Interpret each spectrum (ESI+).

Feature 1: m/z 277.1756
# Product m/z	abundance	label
84.081	2
85.053	1
86.060	1
87.044	2
100.076	47	C5H10NO+ (C7H15NO4 lost)
101.079	3
102.092	3	C5H12NO+ (C7H13NO4 lost)
112.076	13	C6H10NO+ (C6H15NO4 lost)
114.092	5	C6H12NO+ (C6H13NO4 lost)
128.070	2
130.086	41	C6H12NO2+ (C6H13NO3 lost)
131.090	3
149.023	1
159.089	3
174.112	64	C8H16NO3+ (C4H9NO2 lost)
175.116	7
190.108	1
277.175	100	C12H25N2O5+ (precursor)
ID: Likely formula C12H24N2O5 ([M+H]+, ion C12H25N2O5+). Class: Oxazinanes. (p = 0.92). Observed at 0.3 min.
Chance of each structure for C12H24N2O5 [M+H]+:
[O-][N+]1(CCOCC[N+]2([O-])CCOCC2)CCOCC1 (in silico) (0.15)
4-[2-(2-morpholin-4-yloxyethoxy)ethoxy]morpholine, C(CON1CCOCC1)OCCON1CCOCC1 (0.04)
other (0.81)

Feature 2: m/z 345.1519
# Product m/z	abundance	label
83.050	2	C5H7O+
91.038	2	C3H7O3+
111.045	2	C6H7O2+
136.830	2
155.070	15
172.205	2
173.083	8
233.152	2	C13H22NaO2+ (CH4O6 lost)
288.886	2
322.867	4
345.152	100	C14H26NaO8+ (precursor)
ID: The ion is C14H26NaO8+. Class: Fatty Acyls. This ion alone may not settle the call. (p = 0.97). Observed at 0.5 min.

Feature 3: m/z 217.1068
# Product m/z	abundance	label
83.050	15	C5H7O+ (C5H10O4 lost)
83.086	3
85.065	3
87.044	4
89.024	3
89.060	8	C4H9O2+ (C6H8O3 lost)
101.060	14	C5H9O2+ (C5H8O3 lost)
111.044	49	C6H7O2+ (C4H10O3 lost)
112.048	5
113.060	3
127.075	5	C7H11O2+ (C3H6O3 lost)
129.055	22	C6H9O3+ (C4H8O2 lost)
155.070	100
156.073	12
170.117	3
173.081	77	C8H13O4+ (C2H4O lost)
174.084	8
194.943	28
195.944	4
198.112	3
199.097	8	C10H15O4+ (H2O lost)
217.107	74	C10H17O5+ (precursor)
ID: The ion is C10H17O5+. (p = 0.99). Observed at 1.4 min.

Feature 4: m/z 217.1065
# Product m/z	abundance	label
83.050	15	C5H7O+ (C5H10O4 lost)
83.085	3
85.065	3
87.045	4
89.024	3
89.060	10	C4H9O2+ (C6H8O3 lost)
101.060	13	C5H9O2+ (C5H8O3 lost)
111.044	48	C6H7O2+ (C4H10O3 lost)
112.048	4
113.060	2
114.091	3
127.075	6	C7H11O2+ (C3H6O3 lost)
129.055	24	C6H9O3+ (C4H8O2 lost)
155.070	100
156.074	10
173.081	75	C8H13O4+ (C2H4O lost)
174.084	7
194.943	13
199.096	8	C10H15O4+ (H2O lost)
200.043	3
217.106	79	C10H17O5+ (precursor)
ID: The ion is C10H17O5+. (p = 0.99). Observed at 0.7 min.

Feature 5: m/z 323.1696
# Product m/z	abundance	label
83.050	5	C5H7O+
89.060	5	C4H9O2+
101.060	6	C5H9O2+
111.044	28	C6H7O2+
112.049	2
129.055	10	C6H9O3+ (C8H18O5 lost)
155.070	50
156.073	5
173.061	2
173.081	64	C8H13O4+ (C6H14O4 lost)
174.084	7
199.096	7
217.077	3
217.107	100	C10H17O5+ (C4H10O3 lost)
218.110	12
261.133	7	C12H21O6+ (C2H6O2 lost)
ID: The ion is C14H27O8+. (p = 0.98). Observed at 0.1 min.

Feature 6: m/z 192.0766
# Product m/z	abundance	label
106.065	9	C7H8N+ (C2H2N2O2 lost)
107.074	3
121.076	8	C7H9N2+ (C2HNO2 lost)
124.076	3
132.044	4	C8H6NO+ (CH4N2O lost)
134.047	16
135.043	7	C8H7O2+ (CH3N3 lost)
142.978	2
147.055	25	C8H7N2O+ (CH3NO lost)
148.059	2
149.071	100	C8H9N2O+ (HNCO lost)
150.074	10
170.973	4
175.050	46	C9H7N2O2+ (NH3 lost)
176.054	5
192.077	71	C9H10N3O2+ (precursor)
ID: The ion is C9H10N3O2+. (p = 1.00). Observed at 0.7 min.

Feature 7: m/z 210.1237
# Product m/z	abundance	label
148.063	3
149.071	17	C8H9N2O+ (C2H7NO lost)
150.075	3
160.063	5
175.050	3
175.086	83	C10H11N2O+ (H2O + NH3 lost)
176.090	11
192.076	29
192.113	6	C10H14N3O+ (H2O lost)
193.097	100	C10H13N2O2+ (NH3 lost)
194.100	14
210.124	25	C10H16N3O2+ (precursor)
ID: Likely formula C10H15N3O2 ([M+H]+, ion C10H16N3O2+). Class: Benzene and substituted derivatives. (p = 0.98). Observed at 0.5 min.

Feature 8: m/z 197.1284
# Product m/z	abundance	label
84.960	1
100.076	16	C5H10NO+ (C5H7NO lost)
101.079	1
114.092	7	C6H12NO+ (C4H5NO lost)
115.100	4
123.092	1	C7H11N2+ (C3H6O2 lost)
169.097	1	C8H13N2O2+ (C2H4 lost)
197.128	100	C10H17N2O2+ (precursor)
ID: The ion is C10H17N2O2+. (p = 0.91). Observed at 0.3 min.

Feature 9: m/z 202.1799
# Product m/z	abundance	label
84.081	1	C5H10N+ tetrahydropyridinium (piperidine type)
85.065	2	C5H9O+ (C6H15NO lost)
102.092	45	C5H12NO+ (C6H12O lost)
103.095	3
114.091	6
115.095	1
116.107	1
120.102	1
120.878	3
123.117	2	C9H15+ (C2H9NO2 lost)
146.117	2	C7H16NO2+ (C4H8 lost)
185.070	2
202.180	100	C11H24NO2+ (precursor)
ID: Putatively 4-Hydroxy-1-(2-hydroxyethyl)-2,2,6,6-tetramethylpiperidine (C11H23NO2, [M+H]+): CC1(C)CC(O)CC(C)(C)N1CCO. Observed at 0.3 min.

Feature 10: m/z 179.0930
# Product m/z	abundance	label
88.023	2
95.061	33	C5H7N2+ (C3H4N2O lost)
110.072	3
120.057	7
137.082	100	C6H9N4+ (C2H2O lost)
138.087	8
161.072	3
161.084	8
179.093	17	C8H11N4O+ (precursor)
ID: Likely formula C8H10N4O ([M+H]+, ion C8H11N4O+). (p = 0.90). Observed at 0.1 min.

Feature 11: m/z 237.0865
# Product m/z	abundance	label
78.047	4
81.071	5	C6H9+ (C5H4N2O4 lost)
87.045	9	C4H7O2+ (C7H6N2O2 lost)
89.060	43	C4H9O2+ (C7H4N2O2 lost)
95.087	5	C7H11+ (C4H2N2O4 lost)
103.076	6
119.059	4	C7H7N2+ (C4H6O4 lost)
133.087	17
149.073	7	C8H9N2O+ (C3H4O3 lost)
193.097	69	C10H13N2O2+ (CO2 lost)
237.087	100	C11H13N2O4+ (precursor)
ID: Precursor ion composition C11H13N2O4+; no structure assigned. Observed at 0.1 min.

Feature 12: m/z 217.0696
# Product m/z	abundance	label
83.050	5	C5H7O+ (C3H3N4NaO lost)
85.065	1
87.044	1
89.060	2
100.112	2
101.060	4	C5H9O2+ (C3HN4Na lost)
101.116	1
111.044	15	C6H7O2+ (C2H3N4Na lost)
112.047	2
114.092	1
127.075	1
129.055	7
155.070	31
156.074	3
173.081	21	C7H10N4Na+ (CO2 lost)
174.084	2
188.094	1
194.943	2
199.097	3
200.043	10	C8H7N3NaO2+ (NH3 lost)
201.047	1
217.070	100	C8H10N4NaO2+ (precursor)
ID: The ion is C8H10N4NaO2+. This ion alone may not settle the call. (p = 0.98). Observed at 0.6 min.

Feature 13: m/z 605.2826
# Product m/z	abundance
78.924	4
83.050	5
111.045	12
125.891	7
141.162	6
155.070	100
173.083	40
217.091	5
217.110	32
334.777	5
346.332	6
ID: Unknown. Observed at 0.1 min.

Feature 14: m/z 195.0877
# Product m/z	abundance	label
89.060	4
135.044	4
135.055	23	C7H7N2O+ (CH4N2O lost)
144.997	4
161.034	12
172.992	5
178.061	100	C8H8N3O2+ (NH3 lost)
179.064	11
195.089	3	C8H11N4O2+ (precursor)
ID: The ion is C8H11N4O2+. (p = 1.00). Observed at 0.6 min.
Chance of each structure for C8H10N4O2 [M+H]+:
[3-(carbamoylamino)phenyl]urea, NC(=O)Nc1cccc(NC(N)=O)c1 (0.38)
3-(2-carbamoylhydrazinyl)benzamide, NC(=O)NNc1cccc(C(N)=O)c1 (0.04)
other (0.58)

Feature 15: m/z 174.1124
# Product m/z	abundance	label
90.948	1
100.076	14	C5H10NO+ (C3H6O2 lost)
101.060	1	C5H9O2+ (C3H7NO lost)
101.079	1
105.935	1
111.044	1	C6H7O2+ (C2H9NO lost)
113.964	2
114.091	5	C6H12NO+ (C2H4O2 lost)
115.100	3
123.945	1
128.143	1
128.951	2
129.055	1	C6H9O3+ (C2H7N lost)
129.952	1
130.086	1	C6H12NO2+ (C2H4O lost)
131.974	1
146.081	2	C6H12NO3+ (C2H4 lost)
146.961	2
147.963	1
151.937	1
155.070	1
174.112	100	C8H16NO3+ (precursor)
ID: The ion is C8H16NO3+. (p = 0.99). Observed at 0.4 min.

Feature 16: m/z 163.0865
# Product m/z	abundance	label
86.061	3
90.949	3
103.040	3
113.964	5
119.060	12	C7H7N2+ (C2H4O lost)
119.977	3
120.066	3
121.076	17	C7H9N2+ (C2H2O lost)
122.084	9
123.093	7
124.077	3
128.951	7
135.093	3
142.039	5
146.961	5
147.055	100	C8H7N2O+ (CH4 lost)
148.063	4
163.086	87	C9H11N2O+ (precursor)
ID: The ion is C9H11N2O+. (p = 0.99). Observed at 0.4 min.

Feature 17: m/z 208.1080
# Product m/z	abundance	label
89.060	7
103.076	8	C5H11O2+ (C5H3N3 lost)
121.077	4
135.093	4	C8H11N2+ (C2H3NO2 lost)
147.055	7	C8H7N2O+ (C2H7NO lost)
149.061	10	C9H9O2+ (CH5N3 lost)
149.071	58	C8H9N2O+ (C2H5NO lost)
149.107	14	C9H13N2+ (CHNO2 lost)
150.075	5
150.093	6
164.096	3
165.104	4
175.050	6
184.969	10
185.928	9
186.938	3
191.057	3
191.081	100	C10H11N2O2+ (NH3 lost)
191.118	28
192.080	45
203.938	34
208.112	4
ID: The ion is C10H14N3O2+. (p = 0.96). Observed at 1.1 min.

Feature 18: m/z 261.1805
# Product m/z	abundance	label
100.076	4	C5H10NO+ (C7H15NO3 lost)
111.044	2
112.076	6	C6H10NO+ (C6H15NO3 lost)
114.092	100	C6H12NO+ (C6H13NO3 lost)
115.095	8
132.102	8	C6H14NO2+ (C6H11NO2 lost)
155.070	11
158.117	41	C8H16NO2+ (C4H9NO2 lost)
159.121	4
173.081	3
174.112	2
261.181	77	C12H25N2O4+ (precursor)
ID: Likely formula C12H24N2O4 ([M+H]+, ion C12H25N2O4+). (p = 0.97). Observed at 0.3 min.
Chance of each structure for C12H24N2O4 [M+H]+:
[O-][N+]1(CCOCCN2CCOCC2)CCOCC1 (in silico) (0.12)
other (0.88)

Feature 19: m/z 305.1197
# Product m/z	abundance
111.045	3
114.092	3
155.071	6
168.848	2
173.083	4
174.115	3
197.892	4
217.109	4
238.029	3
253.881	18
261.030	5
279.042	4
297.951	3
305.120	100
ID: Unknown. Observed at 0.7 min.

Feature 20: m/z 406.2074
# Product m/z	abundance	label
111.045	5	C6H7O2+
127.147	5	C9H19+
129.093	6	C7H13O2+
140.070	4
155.070	85
156.075	7
173.081	32	C8H13O4+
217.110	21
245.897	5
246.793	4
261.136	5	C12H21O6+ (C6H11NO3 lost)
338.266	4
389.180	100	C18H29O9+ (NH3 lost)
390.192	19
ID: The ion is C18H32NO9+. (p = 0.99). Observed at 1.0 min.

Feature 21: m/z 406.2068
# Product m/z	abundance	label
111.045	7	C6H7O2+
129.092	5	C7H13O2+
155.070	100
156.075	7
173.081	47	C8H13O4+
217.110	33
261.138	6
389.181	89	C18H29O9+ (NH3 lost)
390.191	32
ID: The ion is C18H32NO9+. (p = 0.99). Observed at 0.3 min.

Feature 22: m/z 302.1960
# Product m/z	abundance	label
81.071	5	C6H9+
84.082	5	C5H10N+
84.961	3
99.045	2
100.077	1
102.092	72	C5H12NO+
103.095	4
114.093	6	C6H12NO+ (C9H16O4 lost)
123.117	20	C9H15+ (C6H13NO5 lost)
132.103	7	C6H14NO2+ (C9H14O3 lost)
145.051	8	C6H9O4+ (C9H19NO lost)
155.072	7
162.076	11	C6H12NO4+ (C9H16O lost)
174.112	29	C8H16NO3+ (C7H12O2 lost)
188.072	2
202.107	38	C9H16NO4+ (C6H12O lost)
203.112	2
216.116	2
258.126	2
302.196	100	C15H28NO5+ (precursor)
ID: Likely formula C15H27NO5 ([M+H]+, ion C15H28NO5+). (p = 0.95). Observed at 0.4 min.
Chance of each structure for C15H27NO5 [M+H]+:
CC1(C)CC(O)CC(C)(C)N1CCOC(=O)CCC(=O)O (0.30)
CC1(C)CC(OC(=O)CCC(=O)O)CC(C)(C)N1CCO (0.30)
other (0.40)

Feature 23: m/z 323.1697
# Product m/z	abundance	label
89.061	5	C4H9O2+
101.061	5	C5H9O2+
111.044	25	C6H7O2+
114.128	10
129.055	11	C6H9O3+ (C8H18O5 lost)
155.070	45
156.076	6
173.081	57	C8H13O4+ (C6H14O4 lost)
174.086	5
199.099	6
217.107	100	C10H17O5+ (C4H10O3 lost)
218.110	10
261.137	6
ID: The ion is C14H27O8+. Class: Fatty Acyls. (p = 0.98). Observed at 0.6 min.

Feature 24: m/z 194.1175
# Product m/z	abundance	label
89.060	9
107.049	5	C7H7O+ (C4H9NO lost)
109.959	4
118.956	2
133.088	3
135.044	54	C8H7O2+ (C3H9N lost)
136.047	6
141.970	3
142.978	4
144.999	2
149.061	2
149.073	5
149.963	2
170.973	7
172.979	2
172.995	3
177.033	2
177.066	37
178.062	2
178.072	3
188.927	3
194.117	100	C11H16NO2+ (precursor)
ID: The ion is C11H16NO2+. (p = 0.98). Observed at 0.9 min.

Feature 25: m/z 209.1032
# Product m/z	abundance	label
106.065	2
147.055	4
149.071	25	C8H9N2O+ (CH4N2O lost)
150.074	3
175.050	11
192.077	100	C9H10N3O2+ (NH3 lost)
193.080	12
209.103	4	C9H13N4O2+ (precursor)
ID: The ion is C9H13N4O2+. (p = 1.00). Observed at 0.8 min.

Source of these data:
Sample origin: Homo sapiens
MS platform: Q Exactive
Study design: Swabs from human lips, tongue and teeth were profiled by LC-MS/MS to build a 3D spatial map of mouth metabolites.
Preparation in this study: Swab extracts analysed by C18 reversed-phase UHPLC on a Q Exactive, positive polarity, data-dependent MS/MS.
Material: mouth swab
Method: C18 RP-UHPLC, Q Exactive, positive mode
Title: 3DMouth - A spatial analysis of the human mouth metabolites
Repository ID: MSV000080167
